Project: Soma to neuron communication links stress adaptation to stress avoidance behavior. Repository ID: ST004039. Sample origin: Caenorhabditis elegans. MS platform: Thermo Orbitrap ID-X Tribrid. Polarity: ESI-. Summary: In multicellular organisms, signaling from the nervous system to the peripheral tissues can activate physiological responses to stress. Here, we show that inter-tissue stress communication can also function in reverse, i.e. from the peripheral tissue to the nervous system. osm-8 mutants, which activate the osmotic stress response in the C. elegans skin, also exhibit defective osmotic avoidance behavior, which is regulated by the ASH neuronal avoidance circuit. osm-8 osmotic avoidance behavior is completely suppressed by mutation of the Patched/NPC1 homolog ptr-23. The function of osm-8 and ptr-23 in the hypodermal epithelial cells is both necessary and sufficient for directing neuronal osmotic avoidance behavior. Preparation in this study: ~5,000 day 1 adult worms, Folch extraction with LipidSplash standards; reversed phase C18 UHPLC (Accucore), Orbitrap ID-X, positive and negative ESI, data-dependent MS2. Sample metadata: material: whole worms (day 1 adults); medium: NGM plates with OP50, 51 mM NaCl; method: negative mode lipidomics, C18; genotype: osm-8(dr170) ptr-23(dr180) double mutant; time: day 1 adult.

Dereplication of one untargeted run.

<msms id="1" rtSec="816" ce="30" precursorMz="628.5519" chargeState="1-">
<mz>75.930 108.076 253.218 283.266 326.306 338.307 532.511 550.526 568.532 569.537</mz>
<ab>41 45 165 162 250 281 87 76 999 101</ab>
<annotation>"" "" "" "" "C20H40NO2-" "C21H40NO2-" "" "" "C35H70NO4- (loss of C2H4O2)" ""</annotation>
</msms>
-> Ion C37H74NO6-, likely [M+CH3COO]- of C35H71NO4; structure open. Class: Sphingolipids. Confidence 0.99.

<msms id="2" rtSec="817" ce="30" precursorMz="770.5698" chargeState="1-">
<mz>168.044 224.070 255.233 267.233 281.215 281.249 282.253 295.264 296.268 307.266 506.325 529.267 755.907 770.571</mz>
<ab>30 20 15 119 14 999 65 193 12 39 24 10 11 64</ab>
<annotation>"" "" "" "C17H31O2-" "" "C18H33O2-" "" "C19H35O2-" "" "" "" "" "" "precursor"</annotation>
</msms>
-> Ion C43H81NO8P-, likely [M-H]- of C43H82NO8P; structure open. Class: Glycerophospholipids. Confidence 0.99.

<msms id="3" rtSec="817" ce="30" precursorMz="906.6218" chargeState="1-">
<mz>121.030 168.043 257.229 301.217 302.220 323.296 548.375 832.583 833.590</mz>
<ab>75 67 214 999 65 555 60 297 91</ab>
<annotation>"C7H5O2-" "C4H11NO4P-" "" "C20H29O2-" "" "C21H39O2-" "" "" ""</annotation>
</msms>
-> Fragments are those of a phosphatidylcholine. Mass fits PC 20:5_21:1, C49H86NO8P, as [M+CH3COO]-. Double-bond positions are not determined.

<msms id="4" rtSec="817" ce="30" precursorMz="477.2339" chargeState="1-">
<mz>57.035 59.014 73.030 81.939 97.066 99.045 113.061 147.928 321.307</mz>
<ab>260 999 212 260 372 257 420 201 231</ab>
<annotation>"C3H5O-" "C2H3O2-" "C3H5O2-" "" "C6H9O-" "C5H7O2-" "C6H9O2-" "" ""</annotation>
</msms>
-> Composition C22H37O11-; not identified further. Confidence 0.96.

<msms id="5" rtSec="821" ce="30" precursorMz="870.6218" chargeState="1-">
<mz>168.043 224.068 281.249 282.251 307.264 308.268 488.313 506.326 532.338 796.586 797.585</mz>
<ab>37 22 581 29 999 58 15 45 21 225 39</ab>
<annotation>"" "" "C18H33O2-" "" "C20H35O2-" "" "" "C25H49NO7P-" "" "C45H83NO8P- (loss of C3H6O2)" ""</annotation>
</msms>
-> Lipid: PC 18:1_20:2 (C46H86NO8P, [M+CH3COO]-).

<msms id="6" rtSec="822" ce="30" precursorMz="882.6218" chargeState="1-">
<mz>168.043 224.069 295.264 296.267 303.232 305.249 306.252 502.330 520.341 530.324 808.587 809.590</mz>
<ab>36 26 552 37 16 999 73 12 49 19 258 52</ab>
<annotation>"" "" "C19H35O2-" "" "" "C20H33O2-" "" "" "C26H51NO7P-" "" "C46H83NO8P- (loss of C3H6O2)" ""</annotation>
</msms>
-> Fragments are those of a phosphatidylcholine. Mass fits PC 19:1_20:3, C47H86NO8P, as [M+CH3COO]-. Chain lengths come from the fragments; sn-positions and double-bond positions are open.

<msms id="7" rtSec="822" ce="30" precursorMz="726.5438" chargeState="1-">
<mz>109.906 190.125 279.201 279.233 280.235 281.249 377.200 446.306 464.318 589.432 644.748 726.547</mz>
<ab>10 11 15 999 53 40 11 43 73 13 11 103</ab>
<annotation>"" "" "" "C18H31O2-" "" "" "" "" "" "" "" "precursor"</annotation>
</msms>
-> Ion C41H77NO7P-, likely [M-H]- of C41H78NO7P; structure open. Class: Glycerophospholipids. Confidence 1.00.

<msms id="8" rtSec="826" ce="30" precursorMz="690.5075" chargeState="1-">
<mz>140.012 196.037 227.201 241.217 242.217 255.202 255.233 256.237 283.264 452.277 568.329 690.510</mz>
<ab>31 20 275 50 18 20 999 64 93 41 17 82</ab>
<annotation>"" "" "C14H27O2-" "C15H29O2-" "" "" "C16H31O2-" "" "C18H35O2-" "C21H43NO7P-" "" "precursor"</annotation>
</msms>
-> Head-group and chain ions give phosphatidylethanolamine: PE 16:0_16:0, C37H74NO8P, [M-H]-. Branching and the place of the chain on the backbone are not determined.

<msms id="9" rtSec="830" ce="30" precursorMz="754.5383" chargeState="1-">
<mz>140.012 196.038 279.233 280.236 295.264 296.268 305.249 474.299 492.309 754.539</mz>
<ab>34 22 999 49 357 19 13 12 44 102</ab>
<annotation>"" "" "C18H31O2-" "" "C19H35O2-" "" "" "" "C24H47NO7P-" "precursor"</annotation>
</msms>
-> Head-group and chain ions give phosphatidylethanolamine: PE 18:2_19:1, C42H78NO8P, [M-H]-. Double-bond positions are not determined.

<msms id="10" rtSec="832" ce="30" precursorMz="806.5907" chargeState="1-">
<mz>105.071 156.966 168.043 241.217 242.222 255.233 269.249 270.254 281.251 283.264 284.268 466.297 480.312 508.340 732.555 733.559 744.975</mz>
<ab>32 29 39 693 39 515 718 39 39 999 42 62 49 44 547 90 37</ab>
<annotation>"" "" "" "C15H29O2-" "" "C16H31O2-" "C17H33O2-" "" "" "C18H35O2-" "" "" "" "C25H51NO7P-" "C40H79NO8P- (loss of C3H6O2)" "" ""</annotation>
</msms>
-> [M+CH3COO]- of PC 33:0, C41H82NO8P (rule-based lipid annotation). Only the total of carbons and double bonds is known.

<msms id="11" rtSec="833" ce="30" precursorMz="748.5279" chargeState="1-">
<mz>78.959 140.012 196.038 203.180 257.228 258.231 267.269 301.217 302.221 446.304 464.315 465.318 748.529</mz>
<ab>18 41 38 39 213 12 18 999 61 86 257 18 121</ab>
<annotation>"" "C2H7NO4P-" "" "" "C19H29-" "" "" "C20H29O2-" "" "C23H45NO5P-" "C23H47NO6P-" "" "precursor"</annotation>
</msms>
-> Composition C43H75NO7P-; not identified further. Class: Glycerophospholipids. Confidence 1.00.

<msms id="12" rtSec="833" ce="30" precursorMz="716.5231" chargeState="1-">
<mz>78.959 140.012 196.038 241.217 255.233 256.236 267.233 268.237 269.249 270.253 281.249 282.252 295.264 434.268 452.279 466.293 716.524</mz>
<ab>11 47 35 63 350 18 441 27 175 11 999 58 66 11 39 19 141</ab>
<annotation>"" "C2H7NO4P-" "" "C15H29O2-" "C16H31O2-" "" "C17H31O2-" "" "C17H33O2-" "" "C18H33O2-" "" "C19H35O2-" "" "" "" "precursor"</annotation>
</msms>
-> Fragments are those of a phosphatidylethanolamine. Mass fits PE 34:1, C39H76NO8P, as [M-H]-.

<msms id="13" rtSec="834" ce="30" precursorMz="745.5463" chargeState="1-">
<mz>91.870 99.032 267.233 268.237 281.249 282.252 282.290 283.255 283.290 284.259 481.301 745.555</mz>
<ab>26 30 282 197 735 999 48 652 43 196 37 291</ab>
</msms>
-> No confident match or formula.

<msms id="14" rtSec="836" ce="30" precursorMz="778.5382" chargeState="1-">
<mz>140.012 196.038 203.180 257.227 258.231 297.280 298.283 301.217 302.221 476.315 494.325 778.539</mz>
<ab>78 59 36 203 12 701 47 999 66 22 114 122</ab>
<annotation>"C2H7NO4P-" "C5H11NO5P-" "" "C19H29-" "" "C19H37O2-" "" "C20H29O2-" "" "" "C24H49NO7P-" "precursor"</annotation>
</msms>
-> Lipid: PE 19:0_20:5 (C44H78NO8P, [M-H]-). Chain lengths come from the fragments; sn-positions and double-bond positions are open.

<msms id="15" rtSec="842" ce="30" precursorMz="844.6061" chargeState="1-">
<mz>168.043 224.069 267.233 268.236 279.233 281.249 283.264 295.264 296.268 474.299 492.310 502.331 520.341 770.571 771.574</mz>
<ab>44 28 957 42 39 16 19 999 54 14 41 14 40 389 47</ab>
<annotation>"C4H11NO4P-" "" "C17H31O2-" "" "" "" "" "C19H35O2-" "" "" "C24H47NO7P-" "" "" "C43H81NO8P- (loss of C3H6O2)" ""</annotation>
</msms>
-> [M+CH3COO]- of PC 17:1_19:1, C44H84NO8P (rule-based lipid annotation).

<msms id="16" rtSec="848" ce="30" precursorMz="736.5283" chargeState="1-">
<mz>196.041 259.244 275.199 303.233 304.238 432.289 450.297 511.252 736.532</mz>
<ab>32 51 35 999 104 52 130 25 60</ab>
<annotation>"" "C19H31-" "" "C20H31O2-" "" "C22H43NO5P-" "" "" "precursor"</annotation>
</msms>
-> Ion C42H75NO7P-, likely [M-H]- of C42H76NO7P; structure open. Class: Glycerophospholipids. Confidence 0.99.

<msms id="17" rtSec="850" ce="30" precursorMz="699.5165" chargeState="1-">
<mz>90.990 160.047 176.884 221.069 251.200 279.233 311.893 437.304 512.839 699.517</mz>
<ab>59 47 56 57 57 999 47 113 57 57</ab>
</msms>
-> No annotation.

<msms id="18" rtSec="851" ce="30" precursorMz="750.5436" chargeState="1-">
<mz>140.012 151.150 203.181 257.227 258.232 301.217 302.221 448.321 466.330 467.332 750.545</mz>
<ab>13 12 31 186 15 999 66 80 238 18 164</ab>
<annotation>"" "" "" "C19H29-" "" "C20H29O2-" "" "C23H47NO5P-" "C23H49NO6P-" "" "precursor"</annotation>
</msms>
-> Ion C43H77NO7P-, likely [M-H]- of C43H78NO7P; structure open. Confidence 1.00.

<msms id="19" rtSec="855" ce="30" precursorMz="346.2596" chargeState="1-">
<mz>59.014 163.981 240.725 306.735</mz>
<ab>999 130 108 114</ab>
<annotation>"C2H3O2-" "" "" ""</annotation>
</msms>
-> Composition C18H36NO5-; not identified further. Confidence 0.96.

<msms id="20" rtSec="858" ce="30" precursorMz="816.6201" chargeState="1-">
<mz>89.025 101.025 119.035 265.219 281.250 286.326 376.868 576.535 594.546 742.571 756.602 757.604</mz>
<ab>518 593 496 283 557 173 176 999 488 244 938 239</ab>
<annotation>"C3H5O3-" "C4H5O3-" "C4H7O4-" "" "C18H33O2-" "" "" "C37H70NO3-" "C37H72NO4-" "" "" ""</annotation>
</msms>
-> Ion C45H86NO11-, likely [M+CH3COO]- of C43H83NO9; structure open. Confidence 0.95.

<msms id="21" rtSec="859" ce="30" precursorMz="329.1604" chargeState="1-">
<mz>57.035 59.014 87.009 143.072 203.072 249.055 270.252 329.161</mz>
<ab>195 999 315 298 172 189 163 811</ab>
<annotation>"C3H5O-" "C2H3O2-" "C3H3O3-" "C7H11O3-" "" "" "" "precursor"</annotation>
</msms>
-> Composition C16H25O7-; not identified further. Confidence 0.93.

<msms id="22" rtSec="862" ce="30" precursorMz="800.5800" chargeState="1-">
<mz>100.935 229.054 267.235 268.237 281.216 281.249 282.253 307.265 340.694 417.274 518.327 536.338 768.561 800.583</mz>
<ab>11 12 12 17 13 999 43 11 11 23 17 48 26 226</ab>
<annotation>"" "" "" "" "" "C18H33O2-" "" "" "" "" "" "" "" "precursor"</annotation>
</msms>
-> Ion C44H83NO9P-, likely [M-H]- of C44H84NO9P; structure open. Confidence 0.95.

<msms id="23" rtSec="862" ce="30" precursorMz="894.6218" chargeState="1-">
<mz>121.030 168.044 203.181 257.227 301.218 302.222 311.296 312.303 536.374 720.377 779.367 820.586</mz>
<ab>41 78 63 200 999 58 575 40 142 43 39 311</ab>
<annotation>"C7H5O2-" "C4H11NO4P-" "C15H23-" "C19H29-" "C20H29O2-" "" "C20H39O2-" "" "" "" "" "C47H83NO8P- (loss of C3H6O2)"</annotation>
</msms>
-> phosphatidylcholine; PC 20:0_20:5; C48H86NO8P; [M+CH3COO]-. Double-bond positions are not determined.

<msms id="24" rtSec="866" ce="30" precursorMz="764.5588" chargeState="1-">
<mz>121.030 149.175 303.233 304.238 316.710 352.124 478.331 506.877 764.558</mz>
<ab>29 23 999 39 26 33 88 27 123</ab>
<annotation>"" "" "C20H31O2-" "" "" "" "C24H49NO6P-" "" "precursor"</annotation>
</msms>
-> Ion C44H79NO7P-, likely [M-H]- of C44H80NO7P; structure open. Class: Glycerophospholipids. Confidence 0.99.

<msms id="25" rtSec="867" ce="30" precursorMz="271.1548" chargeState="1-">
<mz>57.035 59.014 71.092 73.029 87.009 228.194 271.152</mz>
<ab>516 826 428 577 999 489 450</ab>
<annotation>"C3H5O-" "C2H3O2-" "" "C3H5O2-" "C3H3O3-" "" "precursor"</annotation>
</msms>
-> Composition C14H23O5-; not identified further. Confidence 0.99.

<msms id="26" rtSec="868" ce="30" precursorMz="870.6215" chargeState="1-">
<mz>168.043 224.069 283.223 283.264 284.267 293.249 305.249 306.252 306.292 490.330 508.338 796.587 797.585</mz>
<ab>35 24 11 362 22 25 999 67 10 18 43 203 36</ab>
<annotation>"" "" "" "C18H35O2-" "" "" "C20H33O2-" "" "" "" "" "C45H83NO8P- (loss of C3H6O2)" ""</annotation>
</msms>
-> PC 18:0_20:3, C46H86NO8P, [M+CH3COO]-; phosphatidylcholine by its class-specific fragments.

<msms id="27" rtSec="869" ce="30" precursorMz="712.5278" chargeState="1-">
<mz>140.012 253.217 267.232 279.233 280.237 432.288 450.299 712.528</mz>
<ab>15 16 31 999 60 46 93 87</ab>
<annotation>"" "" "" "C18H31O2-" "" "C22H43NO5P-" "C22H45NO6P-" "precursor"</annotation>
</msms>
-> Ion C40H75NO7P-, likely [M-H]- of C40H76NO7P; structure open. Confidence 0.99.

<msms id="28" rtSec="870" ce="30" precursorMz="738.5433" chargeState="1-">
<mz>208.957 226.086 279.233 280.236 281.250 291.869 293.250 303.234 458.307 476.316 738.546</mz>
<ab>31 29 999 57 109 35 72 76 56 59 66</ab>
<annotation>"" "" "C18H31O2-" "" "" "" "" "C20H31O2-" "" "" "precursor"</annotation>
</msms>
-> Tentative composition C42H77NO7P-.

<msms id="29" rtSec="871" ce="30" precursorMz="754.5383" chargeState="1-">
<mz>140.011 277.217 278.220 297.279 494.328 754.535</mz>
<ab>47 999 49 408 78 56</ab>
<annotation>"C2H7NO4P-" "C18H29O2-" "" "C19H37O2-" "" "precursor"</annotation>
</msms>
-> Lipid: PE 18:3_19:0 (C42H78NO8P, [M-H]-).
